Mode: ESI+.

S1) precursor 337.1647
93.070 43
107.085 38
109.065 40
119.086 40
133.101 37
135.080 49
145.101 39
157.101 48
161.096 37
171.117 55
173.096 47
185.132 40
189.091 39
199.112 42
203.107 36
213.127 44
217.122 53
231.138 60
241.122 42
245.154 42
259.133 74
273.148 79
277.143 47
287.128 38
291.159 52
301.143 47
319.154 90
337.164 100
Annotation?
C18H25O6+; most likely C18H24O6 as [M+H]+. No structure assigned. (p = 0.89). RT = 6.9 min.
Peak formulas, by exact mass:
  93.070 = C7H9+
  107.085 = C8H11+
  109.065 = C7H9O+
  119.086 = C9H11+
  135.080 = C9H11O+
  157.101 = C12H13+
  161.096 = C11H13O+
  171.117 = C13H15+
  173.096 = C12H13O+
  185.132 = C14H17+
  189.091 = C12H13O2+
  199.112 = C14H15O+
  203.107 = C13H15O2+
  213.127 = C15H17O+
  217.122 = C14H17O2+
  231.138 = C15H19O2+
  241.122 = C16H17O2+
  245.154 = C16H21O2+
  259.133 = C16H19O3+
  273.148 = C17H21O3+
  277.143 = C16H21O4+
  287.128 = C17H19O4+
  291.159 = C17H23O4+
  301.143 = C18H21O4+
  319.154 = C18H23O5+
  337.164 = precursor

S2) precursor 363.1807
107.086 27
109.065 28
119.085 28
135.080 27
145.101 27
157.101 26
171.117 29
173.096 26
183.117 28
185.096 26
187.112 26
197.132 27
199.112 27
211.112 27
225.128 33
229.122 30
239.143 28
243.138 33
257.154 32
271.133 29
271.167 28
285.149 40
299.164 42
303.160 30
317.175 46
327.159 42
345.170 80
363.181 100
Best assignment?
Ion formula C20H27O6+; adduct and structure open. (p = 1.00). RT = 7.0 min.
Peak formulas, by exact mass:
  107.086 = C8H11+
  109.065 = C7H9O+
  119.085 = C9H11+
  135.080 = C9H11O+
  157.101 = C12H13+
  171.117 = C13H15+
  173.096 = C12H13O+
  183.117 = C14H15+
  185.096 = C13H13O+
  187.112 = C13H15O+
  197.132 = C15H17+
  199.112 = C14H15O+
  211.112 = C15H15O+
  225.128 = C16H17O+
  229.122 = C15H17O2+
  239.143 = C17H19O+
  243.138 = C16H19O2+
  257.154 = C17H21O2+
  271.133 = C17H19O3+
  285.149 = C18H21O3+
  299.164 = C19H23O3+
  303.160 = C18H23O4+
  317.175 = C19H25O4+
  327.159 = C20H23O4+
  345.170 = C20H25O5+
  363.181 = precursor

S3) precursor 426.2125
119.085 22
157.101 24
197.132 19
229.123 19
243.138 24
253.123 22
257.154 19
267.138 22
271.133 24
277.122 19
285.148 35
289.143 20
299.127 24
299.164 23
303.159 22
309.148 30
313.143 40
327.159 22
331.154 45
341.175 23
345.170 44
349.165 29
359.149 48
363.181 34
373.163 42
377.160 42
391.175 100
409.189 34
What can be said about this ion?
C21H32NO8+; most likely C21H28O8 as [M+NH4]+. No structure assigned. (p = 0.96). RT = 7.0 min.
Peak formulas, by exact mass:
  119.085 = C9H11+
  157.101 = C12H13+
  197.132 = C15H17+
  229.123 = C15H17O2+
  243.138 = C16H19O2+
  257.154 = C17H21O2+
  267.138 = C18H19O2+
  277.122 = C19H17O2+
  285.148 = C18H21O3+
  289.143 = C17H21O4+
  299.127 = C18H19O4+
  299.164 = C19H23O3+
  303.159 = C18H23O4+
  309.148 = C20H21O3+
  313.143 = C19H21O4+
  327.159 = C20H23O4+
  331.154 = C19H23O5+
  345.170 = C20H25O5+
  349.165 = C19H25O6+
  359.149 = C20H23O6+
  363.181 = C20H27O6+
  377.160 = C20H25O7+
  391.175 = C21H27O7+

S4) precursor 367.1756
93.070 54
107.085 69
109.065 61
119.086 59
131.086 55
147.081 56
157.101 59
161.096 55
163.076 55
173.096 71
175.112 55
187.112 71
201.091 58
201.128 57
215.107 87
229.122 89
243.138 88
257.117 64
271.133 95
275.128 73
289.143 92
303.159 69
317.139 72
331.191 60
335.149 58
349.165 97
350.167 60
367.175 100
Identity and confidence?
C19H27O7+; most likely C19H26O7 as [M+H]+. No structure assigned. (p = 0.94). RT = 6.9 min.
Peak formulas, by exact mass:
  93.070 = C7H9+
  107.085 = C8H11+
  109.065 = C7H9O+
  119.086 = C9H11+
  131.086 = C10H11+
  147.081 = C10H11O+
  157.101 = C12H13+
  161.096 = C11H13O+
  163.076 = C10H11O2+
  173.096 = C12H13O+
  175.112 = C12H15O+
  187.112 = C13H15O+
  201.091 = C13H13O2+
  201.128 = C14H17O+
  215.107 = C14H15O2+
  229.122 = C15H17O2+
  243.138 = C16H19O2+
  257.117 = C16H17O3+
  271.133 = C17H19O3+
  275.128 = C16H19O4+
  289.143 = C17H21O4+
  303.159 = C18H23O4+
  317.139 = C18H21O5+
  335.149 = C18H23O6+
  349.165 = C19H25O6+
  367.175 = precursor

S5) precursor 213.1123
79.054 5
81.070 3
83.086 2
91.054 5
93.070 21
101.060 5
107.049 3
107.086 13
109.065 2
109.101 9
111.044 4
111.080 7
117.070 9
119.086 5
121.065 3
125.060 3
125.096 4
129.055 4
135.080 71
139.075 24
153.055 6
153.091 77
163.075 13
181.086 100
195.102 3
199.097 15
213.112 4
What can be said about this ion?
Ion formula C11H17O4+; adduct and structure open. (p = 1.00). RT = 6.9 min.
Peak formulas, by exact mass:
  79.054 = C6H7+
  91.054 = C7H7+
  93.070 = C7H9+
  101.060 = C5H9O2+
  107.086 = C8H11+
  109.101 = C8H13+
  111.080 = C7H11O+
  117.070 = C9H9+
  119.086 = C9H11+
  129.055 = C6H9O3+
  135.080 = C9H11O+
  139.075 = C8H11O2+
  153.055 = C8H9O3+
  153.091 = C9H13O2+
  163.075 = C10H11O2+
  181.086 = C10H13O3+
  199.097 = C10H15O4+
  213.112 = precursor

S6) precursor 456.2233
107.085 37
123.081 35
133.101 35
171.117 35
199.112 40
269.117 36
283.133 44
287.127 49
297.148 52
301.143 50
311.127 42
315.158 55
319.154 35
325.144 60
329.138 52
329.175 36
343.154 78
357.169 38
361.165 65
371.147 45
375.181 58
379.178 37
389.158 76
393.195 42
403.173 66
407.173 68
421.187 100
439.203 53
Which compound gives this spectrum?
C22H34NO9+; most likely C22H30O9 as [M+NH4]+. No structure assigned. (p = 0.96). RT = 6.9 min.
Peak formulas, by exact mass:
  107.085 = C8H11+
  123.081 = C8H11O+
  171.117 = C13H15+
  199.112 = C14H15O+
  297.148 = C19H21O3+
  311.127 = C19H19O4+
  315.158 = C19H23O4+
  319.154 = C18H23O5+
  325.144 = C20H21O4+
  329.138 = C19H21O5+
  329.175 = C20H25O4+
  343.154 = C20H23O5+
  357.169 = C21H25O5+
  361.165 = C20H25O6+
  375.181 = C21H27O6+
  389.158 = C21H25O7+
  421.187 = C22H29O8+

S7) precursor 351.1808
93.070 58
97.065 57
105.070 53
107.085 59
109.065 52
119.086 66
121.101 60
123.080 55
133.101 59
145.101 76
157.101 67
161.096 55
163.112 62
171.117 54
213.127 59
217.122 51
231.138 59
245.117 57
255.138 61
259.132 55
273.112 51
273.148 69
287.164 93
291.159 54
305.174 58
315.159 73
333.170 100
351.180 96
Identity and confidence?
C19H27O6+; most likely C19H26O6 as [M+H]+. No structure assigned. (p = 0.83). RT = 6.9 min.
Peak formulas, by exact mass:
  93.070 = C7H9+
  97.065 = C6H9O+
  105.070 = C8H9+
  107.085 = C8H11+
  109.065 = C7H9O+
  119.086 = C9H11+
  121.101 = C9H13+
  123.080 = C8H11O+
  157.101 = C12H13+
  161.096 = C11H13O+
  163.112 = C11H15O+
  171.117 = C13H15+
  213.127 = C15H17O+
  217.122 = C14H17O2+
  231.138 = C15H19O2+
  245.117 = C15H17O3+
  255.138 = C17H19O2+
  259.132 = C16H19O3+
  273.112 = C16H17O4+
  273.148 = C17H21O3+
  287.164 = C18H23O3+
  291.159 = C17H23O4+
  305.174 = C18H25O4+
  315.159 = C19H23O4+
  333.170 = C19H25O5+
  351.180 = precursor

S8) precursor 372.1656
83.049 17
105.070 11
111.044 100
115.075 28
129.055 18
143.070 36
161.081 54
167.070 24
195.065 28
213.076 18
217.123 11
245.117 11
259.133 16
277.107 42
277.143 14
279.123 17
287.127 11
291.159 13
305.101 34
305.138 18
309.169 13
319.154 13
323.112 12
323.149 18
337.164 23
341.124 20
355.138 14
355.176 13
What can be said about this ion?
Tentative composition C17H26NO8+. (p = 0.89). RT = 7.0 min.
Peak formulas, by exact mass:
  83.049 = C5H7O+
  105.070 = C8H9+
  111.044 = C6H7O2+
  115.075 = C6H11O2+
  129.055 = C6H9O3+
  143.070 = C7H11O3+
  161.081 = C7H13O4+
  167.070 = C9H11O3+
  195.065 = C10H11O4+
  213.076 = C10H13O5+
  217.123 = C14H17O2+
  245.117 = C15H17O3+
  259.133 = C16H19O3+
  277.107 = C15H17O5+
  277.143 = C16H21O4+
  279.123 = C15H19O5+
  305.101 = C16H17O6+
  323.112 = C16H19O7+
  341.124 = C16H21O8+
  355.138 = C17H23O8+

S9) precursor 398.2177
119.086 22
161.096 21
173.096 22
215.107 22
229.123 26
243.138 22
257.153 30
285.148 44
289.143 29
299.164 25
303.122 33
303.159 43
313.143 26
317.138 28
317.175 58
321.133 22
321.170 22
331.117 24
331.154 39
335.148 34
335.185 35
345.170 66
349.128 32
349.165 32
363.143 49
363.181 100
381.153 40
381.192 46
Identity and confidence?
C20H32NO7+; most likely C20H28O7 as [M+NH4]+. No structure assigned. (p = 0.98). RT = 7.0 min.
Peak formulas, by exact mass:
  119.086 = C9H11+
  161.096 = C11H13O+
  173.096 = C12H13O+
  215.107 = C14H15O2+
  257.153 = C17H21O2+
  285.148 = C18H21O3+
  289.143 = C17H21O4+
  299.164 = C19H23O3+
  303.122 = C17H19O5+
  303.159 = C18H23O4+
  313.143 = C19H21O4+
  317.138 = C18H21O5+
  317.175 = C19H25O4+
  321.133 = C17H21O6+
  321.170 = C18H25O5+
  331.154 = C19H23O5+
  335.148 = C18H23O6+
  335.185 = C19H27O5+
  345.170 = C20H25O5+
  349.165 = C19H25O6+
  363.181 = C20H27O6+
  381.192 = C20H29O7+

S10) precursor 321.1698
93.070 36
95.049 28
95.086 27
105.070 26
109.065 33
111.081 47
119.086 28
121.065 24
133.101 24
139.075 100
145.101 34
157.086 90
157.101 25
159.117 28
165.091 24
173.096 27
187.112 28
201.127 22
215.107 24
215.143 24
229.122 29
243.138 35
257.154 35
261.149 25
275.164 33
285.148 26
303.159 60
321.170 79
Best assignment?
Ion formula C18H25O5+; adduct and structure open. (p = 1.00). RT = 7.0 min.
Peak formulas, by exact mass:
  93.070 = C7H9+
  95.049 = C6H7O+
  95.086 = C7H11+
  105.070 = C8H9+
  109.065 = C7H9O+
  111.081 = C7H11O+
  119.086 = C9H11+
  121.065 = C8H9O+
  139.075 = C8H11O2+
  157.086 = C8H13O3+
  157.101 = C12H13+
  159.117 = C12H15+
  165.091 = C10H13O2+
  173.096 = C12H13O+
  187.112 = C13H15O+
  201.127 = C14H17O+
  215.107 = C14H15O2+
  215.143 = C15H19O+
  229.122 = C15H17O2+
  243.138 = C16H19O2+
  257.154 = C17H21O2+
  261.149 = C16H21O3+
  275.164 = C17H23O3+
  285.148 = C18H21O3+
  303.159 = C18H23O4+
  321.170 = precursor

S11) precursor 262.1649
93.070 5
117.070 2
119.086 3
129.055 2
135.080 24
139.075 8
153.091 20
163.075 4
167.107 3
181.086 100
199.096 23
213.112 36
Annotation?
C12H24NO5+; most likely C12H20O5 as [M+NH4]+. No structure assigned. (p = 0.98). RT = 7.0 min.
Peak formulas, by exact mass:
  93.070 = C7H9+
  135.080 = C9H11O+
  139.075 = C8H11O2+
  153.091 = C9H13O2+
  163.075 = C10H11O2+
  181.086 = C10H13O3+
  199.096 = C10H15O4+
  213.112 = C11H17O4+

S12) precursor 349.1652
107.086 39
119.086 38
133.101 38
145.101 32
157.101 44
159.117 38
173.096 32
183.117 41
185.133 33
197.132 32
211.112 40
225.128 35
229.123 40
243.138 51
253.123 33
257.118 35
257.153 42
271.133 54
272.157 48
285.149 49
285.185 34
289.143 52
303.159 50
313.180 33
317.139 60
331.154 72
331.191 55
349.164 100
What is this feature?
Ion formula C19H25O6+; adduct and structure open. (p = 1.00). RT = 6.9 min.
Peak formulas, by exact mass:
  107.086 = C8H11+
  119.086 = C9H11+
  157.101 = C12H13+
  159.117 = C12H15+
  173.096 = C12H13O+
  183.117 = C14H15+
  185.133 = C14H17+
  197.132 = C15H17+
  211.112 = C15H15O+
  225.128 = C16H17O+
  229.123 = C15H17O2+
  243.138 = C16H19O2+
  253.123 = C17H17O2+
  257.118 = C16H17O3+
  257.153 = C17H21O2+
  271.133 = C17H19O3+
  285.149 = C18H21O3+
  289.143 = C17H21O4+
  303.159 = C18H23O4+
  317.139 = C18H21O5+
  331.154 = C19H23O5+
  349.164 = precursor

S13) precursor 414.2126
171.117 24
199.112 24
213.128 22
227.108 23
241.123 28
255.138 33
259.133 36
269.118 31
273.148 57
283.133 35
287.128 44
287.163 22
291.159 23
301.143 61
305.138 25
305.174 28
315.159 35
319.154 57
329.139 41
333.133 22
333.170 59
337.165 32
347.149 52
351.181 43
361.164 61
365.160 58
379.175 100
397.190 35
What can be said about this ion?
C20H32NO8+; most likely C20H28O8 as [M+NH4]+. No structure assigned. (p = 0.94). RT = 7.0 min.
Peak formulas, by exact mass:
  171.117 = C13H15+
  199.112 = C14H15O+
  213.128 = C15H17O+
  255.138 = C17H19O2+
  269.118 = C17H17O3+
  273.148 = C17H21O3+
  283.133 = C18H19O3+
  287.128 = C17H19O4+
  287.163 = C18H23O3+
  291.159 = C17H23O4+
  301.143 = C18H21O4+
  305.138 = C17H21O5+
  305.174 = C18H25O4+
  315.159 = C19H23O4+
  319.154 = C18H23O5+
  329.139 = C19H21O5+
  333.133 = C18H21O6+
  333.170 = C19H25O5+
  337.165 = C18H25O6+
  347.149 = C19H23O6+
  351.181 = C19H27O6+
  361.164 = C20H25O6+
  365.160 = C19H25O7+
  379.175 = C20H27O7+

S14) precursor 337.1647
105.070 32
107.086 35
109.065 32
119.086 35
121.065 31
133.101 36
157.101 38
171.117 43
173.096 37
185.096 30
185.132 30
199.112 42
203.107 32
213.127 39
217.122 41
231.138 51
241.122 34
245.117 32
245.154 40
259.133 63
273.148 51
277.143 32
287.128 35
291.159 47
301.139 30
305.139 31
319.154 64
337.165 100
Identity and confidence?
Ion formula C18H25O6+; adduct and structure open. (p = 1.00). RT = 7.0 min.
Peak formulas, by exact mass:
  105.070 = C8H9+
  107.086 = C8H11+
  109.065 = C7H9O+
  119.086 = C9H11+
  121.065 = C8H9O+
  157.101 = C12H13+
  171.117 = C13H15+
  173.096 = C12H13O+
  185.096 = C13H13O+
  185.132 = C14H17+
  199.112 = C14H15O+
  203.107 = C13H15O2+
  213.127 = C15H17O+
  217.122 = C14H17O2+
  231.138 = C15H19O2+
  241.122 = C16H17O2+
  245.117 = C15H17O3+
  245.154 = C16H21O2+
  259.133 = C16H19O3+
  273.148 = C17H21O3+
  277.143 = C16H21O4+
  287.128 = C17H19O4+
  291.159 = C17H23O4+
  305.139 = C17H21O5+
  319.154 = C18H23O5+
  337.165 = precursor

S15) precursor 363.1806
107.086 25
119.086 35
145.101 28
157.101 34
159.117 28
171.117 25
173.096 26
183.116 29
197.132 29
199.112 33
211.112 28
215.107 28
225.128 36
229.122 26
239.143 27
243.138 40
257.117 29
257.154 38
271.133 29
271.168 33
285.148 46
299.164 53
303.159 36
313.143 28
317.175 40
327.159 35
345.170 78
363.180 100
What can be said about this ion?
Ion formula C20H27O6+; adduct and structure open. (p = 1.00). RT = 6.8 min.
Peak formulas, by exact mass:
  107.086 = C8H11+
  119.086 = C9H11+
  157.101 = C12H13+
  159.117 = C12H15+
  171.117 = C13H15+
  173.096 = C12H13O+
  183.116 = C14H15+
  197.132 = C15H17+
  199.112 = C14H15O+
  211.112 = C15H15O+
  215.107 = C14H15O2+
  225.128 = C16H17O+
  229.122 = C15H17O2+
  239.143 = C17H19O+
  243.138 = C16H19O2+
  257.117 = C16H17O3+
  257.154 = C17H21O2+
  271.133 = C17H19O3+
  271.168 = C18H23O2+
  285.148 = C18H21O3+
  299.164 = C19H23O3+
  303.159 = C18H23O4+
  313.143 = C19H21O4+
  317.175 = C19H25O4+
  327.159 = C20H23O4+
  345.170 = C20H25O5+
  363.180 = precursor

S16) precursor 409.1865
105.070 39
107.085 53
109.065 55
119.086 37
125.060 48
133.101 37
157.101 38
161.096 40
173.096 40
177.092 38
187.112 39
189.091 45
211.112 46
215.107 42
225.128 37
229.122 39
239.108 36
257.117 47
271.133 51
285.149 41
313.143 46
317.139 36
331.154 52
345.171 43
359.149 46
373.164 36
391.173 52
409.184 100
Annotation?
C21H29O8+; most likely C21H28O8 as [M+H]+. No structure assigned. (p = 0.93). RT = 6.9 min.
Peak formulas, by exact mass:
  105.070 = C8H9+
  107.085 = C8H11+
  109.065 = C7H9O+
  119.086 = C9H11+
  125.060 = C7H9O2+
  157.101 = C12H13+
  161.096 = C11H13O+
  173.096 = C12H13O+
  177.092 = C11H13O2+
  187.112 = C13H15O+
  189.091 = C12H13O2+
  211.112 = C15H15O+
  215.107 = C14H15O2+
  225.128 = C16H17O+
  229.122 = C15H17O2+
  257.117 = C16H17O3+
  271.133 = C17H19O3+
  285.149 = C18H21O3+
  313.143 = C19H21O4+
  317.139 = C18H21O5+
  331.154 = C19H23O5+
  345.171 = C20H25O5+
  359.149 = C20H23O6+
  373.164 = C21H25O6+
  409.184 = precursor

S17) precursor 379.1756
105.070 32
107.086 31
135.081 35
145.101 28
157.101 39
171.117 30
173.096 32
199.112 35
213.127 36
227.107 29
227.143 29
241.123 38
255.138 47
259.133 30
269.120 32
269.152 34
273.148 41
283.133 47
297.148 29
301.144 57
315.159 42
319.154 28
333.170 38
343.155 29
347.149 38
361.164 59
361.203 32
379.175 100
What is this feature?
Ion formula C20H27O7+; adduct and structure open. (p = 1.00). RT = 7.1 min.
Peak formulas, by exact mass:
  105.070 = C8H9+
  107.086 = C8H11+
  135.081 = C9H11O+
  157.101 = C12H13+
  171.117 = C13H15+
  173.096 = C12H13O+
  199.112 = C14H15O+
  213.127 = C15H17O+
  227.107 = C15H15O2+
  227.143 = C16H19O+
  241.123 = C16H17O2+
  255.138 = C17H19O2+
  259.133 = C16H19O3+
  273.148 = C17H21O3+
  283.133 = C18H19O3+
  297.148 = C19H21O3+
  301.144 = C18H21O4+
  315.159 = C19H23O4+
  319.154 = C18H23O5+
  333.170 = C19H25O5+
  343.155 = C20H23O5+
  347.149 = C19H23O6+
  361.164 = C20H25O6+
  379.175 = precursor

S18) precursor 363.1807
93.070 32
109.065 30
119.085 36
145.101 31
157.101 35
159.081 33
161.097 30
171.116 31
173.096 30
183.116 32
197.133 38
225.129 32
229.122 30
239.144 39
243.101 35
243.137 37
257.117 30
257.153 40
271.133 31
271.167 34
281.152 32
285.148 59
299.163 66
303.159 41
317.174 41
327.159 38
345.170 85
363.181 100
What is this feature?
Ion formula C20H27O6+; adduct and structure open. (p = 1.00). RT = 6.9 min.
Peak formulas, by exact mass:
  93.070 = C7H9+
  109.065 = C7H9O+
  119.085 = C9H11+
  157.101 = C12H13+
  159.081 = C11H11O+
  161.097 = C11H13O+
  171.116 = C13H15+
  173.096 = C12H13O+
  183.116 = C14H15+
  197.133 = C15H17+
  229.122 = C15H17O2+
  239.144 = C17H19O+
  243.101 = C15H15O3+
  243.137 = C16H19O2+
  257.117 = C16H17O3+
  257.153 = C17H21O2+
  271.133 = C17H19O3+
  285.148 = C18H21O3+
  299.163 = C19H23O3+
  303.159 = C18H23O4+
  317.174 = C19H25O4+
  327.159 = C20H23O4+
  345.170 = C20H25O5+
  363.181 = precursor

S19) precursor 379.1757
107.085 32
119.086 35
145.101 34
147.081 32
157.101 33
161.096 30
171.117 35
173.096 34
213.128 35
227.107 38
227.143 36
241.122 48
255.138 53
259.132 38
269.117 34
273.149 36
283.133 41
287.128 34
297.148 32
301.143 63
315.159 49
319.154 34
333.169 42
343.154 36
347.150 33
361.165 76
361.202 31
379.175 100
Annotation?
Ion formula C20H27O7+; adduct and structure open. (p = 1.00). RT = 6.9 min.
Peak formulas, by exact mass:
  107.085 = C8H11+
  119.086 = C9H11+
  147.081 = C10H11O+
  157.101 = C12H13+
  161.096 = C11H13O+
  171.117 = C13H15+
  173.096 = C12H13O+
  213.128 = C15H17O+
  227.107 = C15H15O2+
  227.143 = C16H19O+
  241.122 = C16H17O2+
  255.138 = C17H19O2+
  259.132 = C16H19O3+
  269.117 = C17H17O3+
  273.149 = C17H21O3+
  283.133 = C18H19O3+
  287.128 = C17H19O4+
  297.148 = C19H21O3+
  301.143 = C18H21O4+
  315.159 = C19H23O4+
  319.154 = C18H23O5+
  333.169 = C19H25O5+
  343.154 = C20H23O5+
  347.150 = C19H23O6+
  361.165 = C20H25O6+
  379.175 = precursor

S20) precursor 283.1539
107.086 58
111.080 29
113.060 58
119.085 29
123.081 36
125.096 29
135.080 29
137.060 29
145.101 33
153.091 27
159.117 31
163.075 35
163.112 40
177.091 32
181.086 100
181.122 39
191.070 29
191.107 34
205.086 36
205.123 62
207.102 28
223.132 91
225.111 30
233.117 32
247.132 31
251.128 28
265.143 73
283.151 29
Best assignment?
Ion formula C15H23O5+; adduct and structure open. (p = 1.00). RT = 6.8 min.
Peak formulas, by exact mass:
  107.086 = C8H11+
  111.080 = C7H11O+
  113.060 = C6H9O2+
  119.085 = C9H11+
  123.081 = C8H11O+
  125.096 = C8H13O+
  135.080 = C9H11O+
  137.060 = C8H9O2+
  153.091 = C9H13O2+
  159.117 = C12H15+
  163.075 = C10H11O2+
  163.112 = C11H15O+
  177.091 = C11H13O2+
  181.086 = C10H13O3+
  181.122 = C11H17O2+
  191.107 = C12H15O2+
  205.086 = C12H13O3+
  205.123 = C13H17O2+
  207.102 = C12H15O3+
  223.132 = C13H19O3+
  225.111 = C12H17O4+
  233.117 = C14H17O3+
  247.132 = C15H19O3+
  251.128 = C14H19O4+
  265.143 = C15H21O4+
  283.151 = precursor

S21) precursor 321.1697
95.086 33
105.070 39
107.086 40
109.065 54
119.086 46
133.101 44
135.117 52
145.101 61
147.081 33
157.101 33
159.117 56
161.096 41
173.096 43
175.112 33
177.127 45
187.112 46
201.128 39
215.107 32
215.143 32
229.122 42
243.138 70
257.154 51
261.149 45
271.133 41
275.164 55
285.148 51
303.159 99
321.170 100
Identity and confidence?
Ion formula C18H25O5+; adduct and structure open. (p = 1.00). RT = 6.8 min.
Peak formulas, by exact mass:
  95.086 = C7H11+
  105.070 = C8H9+
  107.086 = C8H11+
  109.065 = C7H9O+
  119.086 = C9H11+
  135.117 = C10H15+
  147.081 = C10H11O+
  157.101 = C12H13+
  159.117 = C12H15+
  161.096 = C11H13O+
  173.096 = C12H13O+
  175.112 = C12H15O+
  177.127 = C12H17O+
  187.112 = C13H15O+
  201.128 = C14H17O+
  215.107 = C14H15O2+
  215.143 = C15H19O+
  229.122 = C15H17O2+
  243.138 = C16H19O2+
  257.154 = C17H21O2+
  261.149 = C16H21O3+
  271.133 = C17H19O3+
  275.164 = C17H23O3+
  285.148 = C18H21O3+
  303.159 = C18H23O4+
  321.170 = precursor

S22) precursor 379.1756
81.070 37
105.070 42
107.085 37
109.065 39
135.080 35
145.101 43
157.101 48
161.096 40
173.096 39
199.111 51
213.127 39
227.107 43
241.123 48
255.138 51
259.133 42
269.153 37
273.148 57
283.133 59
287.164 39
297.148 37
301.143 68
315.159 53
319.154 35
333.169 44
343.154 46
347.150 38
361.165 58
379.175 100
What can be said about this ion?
Ion formula C20H27O7+; adduct and structure open. (p = 1.00). RT = 7.0 min.
Peak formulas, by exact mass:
  81.070 = C6H9+
  105.070 = C8H9+
  107.085 = C8H11+
  109.065 = C7H9O+
  135.080 = C9H11O+
  157.101 = C12H13+
  161.096 = C11H13O+
  173.096 = C12H13O+
  199.111 = C14H15O+
  213.127 = C15H17O+
  227.107 = C15H15O2+
  241.123 = C16H17O2+
  255.138 = C17H19O2+
  259.133 = C16H19O3+
  269.153 = C18H21O2+
  273.148 = C17H21O3+
  283.133 = C18H19O3+
  287.164 = C18H23O3+
  297.148 = C19H21O3+
  301.143 = C18H21O4+
  315.159 = C19H23O4+
  319.154 = C18H23O5+
  333.169 = C19H25O5+
  343.154 = C20H23O5+
  347.150 = C19H23O6+
  361.165 = C20H25O6+
  379.175 = precursor

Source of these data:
Source given for the study: environmental samples
Instrument: Q Exactive
Preparation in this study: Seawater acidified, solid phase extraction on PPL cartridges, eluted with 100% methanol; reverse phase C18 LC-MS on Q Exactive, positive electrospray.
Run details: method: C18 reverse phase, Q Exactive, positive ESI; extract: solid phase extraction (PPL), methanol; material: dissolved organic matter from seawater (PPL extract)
Study: Lab ETNP 2017 and 2018
